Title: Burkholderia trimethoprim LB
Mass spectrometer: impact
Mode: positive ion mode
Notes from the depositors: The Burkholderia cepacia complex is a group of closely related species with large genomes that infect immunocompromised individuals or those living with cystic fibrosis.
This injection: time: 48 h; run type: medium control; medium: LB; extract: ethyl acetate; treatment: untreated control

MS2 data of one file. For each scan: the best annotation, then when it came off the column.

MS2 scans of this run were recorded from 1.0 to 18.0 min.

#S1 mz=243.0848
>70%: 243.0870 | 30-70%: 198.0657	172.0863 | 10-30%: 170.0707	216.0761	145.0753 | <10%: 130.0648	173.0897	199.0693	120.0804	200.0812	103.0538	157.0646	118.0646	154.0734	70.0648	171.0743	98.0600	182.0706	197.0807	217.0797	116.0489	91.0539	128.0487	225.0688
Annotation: Composition C12H11N4O2+; not identified further. Confidence 1.00. RT = 5.4 min.
Peak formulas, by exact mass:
243.0870 = C12H11N4O2+ precursor
216.0761 = C11H10N3O2+ loss of HCN
200.0812 = C11H10N3O+ loss of HNCO
198.0657 = C11H8N3O+ loss of CH3NO
172.0863 = C10H10N3+ loss of C2HNO2
170.0707 = C10H8N3+ loss of C2H3NO2
145.0753 = C9H9N2+ loss of C3H2N2O2
130.0648 = C9H8N+
118.0646 = C8H8N+
103.0538 = C8H7+

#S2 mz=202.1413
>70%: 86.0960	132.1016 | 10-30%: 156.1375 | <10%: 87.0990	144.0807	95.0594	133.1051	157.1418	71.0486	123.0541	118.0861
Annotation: C10H20NO3+; most likely C10H19NO3 as [M+H]+. No structure assigned. Confidence 0.99. RT = 5.2 min.
Peak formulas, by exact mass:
156.1375 = C9H18NO+ loss of CH2O2
132.1016 = C6H14NO2+ loss of C4H6O
86.0960 = C5H12N+

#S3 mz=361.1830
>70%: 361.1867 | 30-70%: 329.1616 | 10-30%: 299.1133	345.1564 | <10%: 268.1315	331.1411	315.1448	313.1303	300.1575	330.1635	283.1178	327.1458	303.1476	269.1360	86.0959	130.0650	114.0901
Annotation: C18H25N4O4+; most likely C18H24N4O4 as [M+H]+. No structure assigned. Confidence 0.95. RT = 4.8 min.
Peak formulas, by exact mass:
361.1867 = C18H25N4O4+ precursor
345.1564 = C17H21N4O4+ loss of CH4
329.1616 = C17H21N4O3+ loss of CH4O
327.1458 = C17H19N4O3+ loss of CH6O
315.1448 = C16H19N4O3+ loss of C2H6O
299.1133 = C15H15N4O3+ loss of C3H10O
283.1178 = C15H15N4O2+ loss of C3H10O2
268.1315 = C17H18NO2+ loss of CH7N3O2
130.0650 = C9H8N+
114.0901 = C6H12NO+
86.0959 = C5H12N+

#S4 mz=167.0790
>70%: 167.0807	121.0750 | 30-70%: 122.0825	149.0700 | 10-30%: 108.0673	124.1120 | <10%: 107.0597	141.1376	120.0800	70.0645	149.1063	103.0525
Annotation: C8H11N2O2+; most likely C8H10N2O2 as [M+H]+. No structure assigned. Confidence 0.96. RT = 1.6 min.
Peak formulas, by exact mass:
167.0807 = C8H11N2O2+ precursor
149.0700 = C8H9N2O+ loss of H2O
121.0750 = C7H9N2+ loss of CH2O2
108.0673 = C6H8N2+•
107.0597 = C6H7N2+ loss of C2H4O2
70.0645 = C4H8N+ loss of C4H3NO2

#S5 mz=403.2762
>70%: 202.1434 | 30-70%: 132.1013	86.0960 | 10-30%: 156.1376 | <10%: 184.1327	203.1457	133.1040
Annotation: Composition C20H39N2O6+; not identified further. Class: Carboxylic acids and derivatives. Confidence 0.99. RT = 5.5 min.
Peak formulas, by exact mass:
202.1434 = C10H20NO3+
184.1327 = C10H18NO2+
156.1376 = C9H18NO+
132.1013 = C6H14NO2+
86.0960 = C5H12N+

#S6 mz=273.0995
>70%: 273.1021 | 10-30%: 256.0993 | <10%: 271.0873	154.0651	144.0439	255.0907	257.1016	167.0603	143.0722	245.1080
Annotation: C18H13N2O+; most likely C18H12N2O as [M+H]+. No structure assigned. Confidence 0.87. RT = 6.6 min.
Peak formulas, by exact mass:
273.1021 = C18H13N2O+ precursor
256.0993 = C18H12N2+•
255.0907 = C18H11N2+ loss of H2O
245.1080 = C17H13N2+ loss of CO
167.0603 = C11H7N2+
154.0651 = C11H8N+
144.0439 = C9H6NO+
143.0722 = C10H9N+•
Structure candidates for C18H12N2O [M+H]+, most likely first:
5,7-dihydroindolo[2,3-b]carbazol-6-ol, Oc1c2[nH]c3ccccc3c2cc2c1[nH]c1ccccc12 0.34
3-(quinolin-4-ylmethylidene)-1H-indol-2-one, O=C1Nc2ccccc2C1=Cc1ccnc2ccccc12 0.08
none of these 0.58

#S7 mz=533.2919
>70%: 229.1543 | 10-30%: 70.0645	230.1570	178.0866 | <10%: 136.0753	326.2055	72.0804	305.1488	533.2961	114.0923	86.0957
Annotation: C27H41N4O7+; most likely C27H40N4O7 as [M+H]+. No structure assigned. Class: Carboxylic acids and derivatives. Confidence 0.99. RT = 6.2 min.
Peak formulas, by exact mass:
533.2961 = C27H41N4O7+ precursor
326.2055 = C16H28N3O4+
305.1488 = C16H21N2O4+
229.1543 = C11H21N2O3+
178.0866 = C10H12NO2+
136.0753 = C8H10NO+
72.0804 = C4H10N+
70.0645 = C4H8N+

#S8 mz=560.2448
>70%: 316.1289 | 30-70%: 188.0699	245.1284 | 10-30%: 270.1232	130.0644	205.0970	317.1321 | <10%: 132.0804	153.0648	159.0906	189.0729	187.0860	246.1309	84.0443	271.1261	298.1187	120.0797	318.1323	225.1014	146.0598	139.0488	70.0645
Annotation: C30H34N5O6+; most likely C30H33N5O6 as [M+H]+. No structure assigned. Class: Carboxylic acids and derivatives. Confidence 0.95. RT = 4.5 min.
Peak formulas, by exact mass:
316.1289 = C16H18N3O4+
270.1232 = C15H16N3O2+
245.1284 = C14H17N2O2+
205.0970 = C11H13N2O2+
188.0699 = C11H10NO2+
187.0860 = C11H11N2O+
159.0906 = C10H11N2+
153.0648 = C7H9N2O2+
132.0804 = C9H10N+
130.0644 = C9H8N+

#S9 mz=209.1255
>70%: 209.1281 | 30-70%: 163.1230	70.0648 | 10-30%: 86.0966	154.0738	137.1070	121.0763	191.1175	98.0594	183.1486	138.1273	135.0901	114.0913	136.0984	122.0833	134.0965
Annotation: Composition C11H17N2O2+; not identified further. Confidence 0.96. RT = 4.8 min.
Peak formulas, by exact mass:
209.1281 = C11H17N2O2+ precursor
191.1175 = C11H15N2O+ loss of H2O
163.1230 = C10H15N2+ loss of CH2O2
154.0738 = C7H10N2O2+•
138.1273 = C9H16N+ loss of C2HNO2
137.1070 = C8H13N2+ loss of C3H4O2
136.0984 = C8H12N2+•
134.0965 = C9H12N+ loss of C2H5NO2
122.0833 = C7H10N2+•
121.0763 = C7H9N2+ loss of C4H8O2
114.0913 = C6H12NO+ loss of C5H5NO
98.0594 = C5H8NO+
86.0966 = C5H12N+
70.0648 = C4H8N+

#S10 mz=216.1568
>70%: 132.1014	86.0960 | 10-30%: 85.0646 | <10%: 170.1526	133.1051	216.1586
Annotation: C11H22NO3+; most likely C11H21NO3 as [M+H]+. No structure assigned. Class: Carboxylic acids and derivatives. Confidence 1.00. RT = 6.4 min.
Peak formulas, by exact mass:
216.1586 = C11H22NO3+ precursor
170.1526 = C10H20NO+ loss of CH2O2
132.1014 = C6H14NO2+ loss of C5H8O
86.0960 = C5H12N+
85.0646 = C5H9O+
Structure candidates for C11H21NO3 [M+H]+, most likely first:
4-methyl-2-(3-methylbutanoylamino)pentanoic acid, CC(C)CC(=O)NC(CC(C)C)C(=O)O (in silico) 0.05
4-methyl-2-(2-methylbutanoylamino)pentanoic acid, CCC(C)C(=O)NC(CC(C)C)C(=O)O 0.05
none of these 0.90

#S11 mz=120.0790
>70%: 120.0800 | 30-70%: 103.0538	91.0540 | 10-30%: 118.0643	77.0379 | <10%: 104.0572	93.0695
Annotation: Composition C8H10N+; not identified further. Confidence 1.00. RT = 4.6 min.
Peak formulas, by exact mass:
120.0800 = C8H10N+ precursor
103.0538 = C8H7+ loss of NH3
93.0695 = C7H9+ loss of HCN
91.0540 = C7H7+ loss of CH3N
77.0379 = C6H5+ loss of C2H5N

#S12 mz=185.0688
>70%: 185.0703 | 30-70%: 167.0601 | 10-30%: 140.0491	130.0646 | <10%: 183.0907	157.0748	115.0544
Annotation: C11H9N2O+; most likely C11H8N2O as [M+H]+. No structure assigned. Confidence 0.99. RT = 6.0 min.
Peak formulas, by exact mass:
185.0703 = C11H9N2O+ precursor
167.0601 = C11H7N2+ loss of H2O
157.0748 = C10H9N2+ loss of CO
140.0491 = C10H6N+ loss of CH3NO
130.0646 = C9H8N+ loss of C2HNO
115.0544 = C9H7+ loss of C2H2N2O

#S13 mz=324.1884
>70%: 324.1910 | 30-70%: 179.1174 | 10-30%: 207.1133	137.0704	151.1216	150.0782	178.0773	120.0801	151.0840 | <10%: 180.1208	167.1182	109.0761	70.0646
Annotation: C16H26N3O4+; most likely C16H25N3O4 as [M+H]+. No structure assigned. Class: Carboxylic acids and derivatives. Confidence 0.97. RT = 6.5 min.
Peak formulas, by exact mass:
324.1910 = C16H26N3O4+ precursor
207.1133 = C11H15N2O2+
179.1174 = C10H15N2O+
178.0773 = C14H10+•
167.1182 = C9H15N2O+
151.1216 = C9H15N2+
150.0782 = C8H10N2O+•
137.0704 = C7H9N2O+
120.0801 = C8H10N+
109.0761 = C6H9N2+
70.0646 = C4H8N+

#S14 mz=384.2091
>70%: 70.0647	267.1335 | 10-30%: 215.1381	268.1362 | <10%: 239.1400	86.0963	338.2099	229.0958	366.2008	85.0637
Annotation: C18H30N3O6+; most likely C18H29N3O6 as [M+H]+. No structure assigned. Confidence 0.94. RT = 6.3 min.
Peak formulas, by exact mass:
366.2008 = C18H28N3O5+ loss of H2O
267.1335 = C13H19N2O4+
215.1381 = C10H19N2O3+
86.0963 = C5H12N+
85.0637 = C5H9O+
70.0647 = C4H8N+

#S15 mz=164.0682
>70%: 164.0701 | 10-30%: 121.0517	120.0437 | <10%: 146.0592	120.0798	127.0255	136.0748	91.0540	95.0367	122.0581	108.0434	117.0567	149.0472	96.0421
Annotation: C9H10NO2+; most likely C9H9NO2 as [M+H]+. No structure assigned. Confidence 0.92. RT = 3.0 min.
Peak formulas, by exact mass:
164.0701 = C9H10NO2+ precursor
149.0472 = C8H7NO2+•
146.0592 = C9H8NO+ loss of H2O
136.0748 = C8H10NO+ loss of CO
121.0517 = C7H7NO+•
120.0798 = C8H10N+ loss of CO2
120.0437 = C7H6NO+ loss of C2H4O
117.0567 = C8H7N+•
108.0434 = C6H6NO+ loss of C3H4O
95.0367 = C5H5NO+•
91.0540 = C7H7+ loss of C2H3NO2
Structure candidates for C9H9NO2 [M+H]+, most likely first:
3,4-dihydro-2H-quinolizine-1,6-dione, O=C1CCCn2c1cccc2=O 0.18
3-hydroxy-5-methyl-5,6-dihydrocyclopenta[b]pyridin-7-one, CC1CC(=O)c2ncc(O)cc21 0.14
none of these 0.68

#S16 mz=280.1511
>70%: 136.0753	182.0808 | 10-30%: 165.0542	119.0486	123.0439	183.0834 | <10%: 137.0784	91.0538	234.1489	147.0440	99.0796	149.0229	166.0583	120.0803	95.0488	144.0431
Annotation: Composition C15H22NO4+; not identified further. Class: Carboxylic acids and derivatives. Confidence 1.00. RT = 6.1 min.
Peak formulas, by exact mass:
234.1489 = C14H20NO2+ loss of CH2O2
182.0808 = C9H12NO3+ loss of C6H10O
165.0542 = C9H9O3+
147.0440 = C9H7O2+
136.0753 = C8H10NO+
123.0439 = C7H7O2+
119.0486 = C8H7O+
99.0796 = C6H11O+
91.0538 = C7H7+

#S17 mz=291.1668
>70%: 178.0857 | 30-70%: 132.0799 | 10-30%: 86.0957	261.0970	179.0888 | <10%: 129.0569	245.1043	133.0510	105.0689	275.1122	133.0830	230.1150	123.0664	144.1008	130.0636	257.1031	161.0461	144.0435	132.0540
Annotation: C16H23N2O3+; most likely C16H22N2O3 as [M+H]+. No structure assigned. Class: Carboxylic acids and derivatives. Confidence 0.96. RT = 5.4 min.
Peak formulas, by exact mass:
178.0857 = C10H12NO2+
144.1008 = C7H14NO2+
132.0799 = C9H10N+
105.0689 = C8H9+
86.0957 = C5H12N+
Structure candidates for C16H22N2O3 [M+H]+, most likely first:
CCC(C)C(N)C(=O)N1Cc2ccccc2CC1C(=O)O 0.16
CC(C)CC(N)C(=O)N1Cc2ccccc2CC1C(=O)O 0.12
none of these 0.72
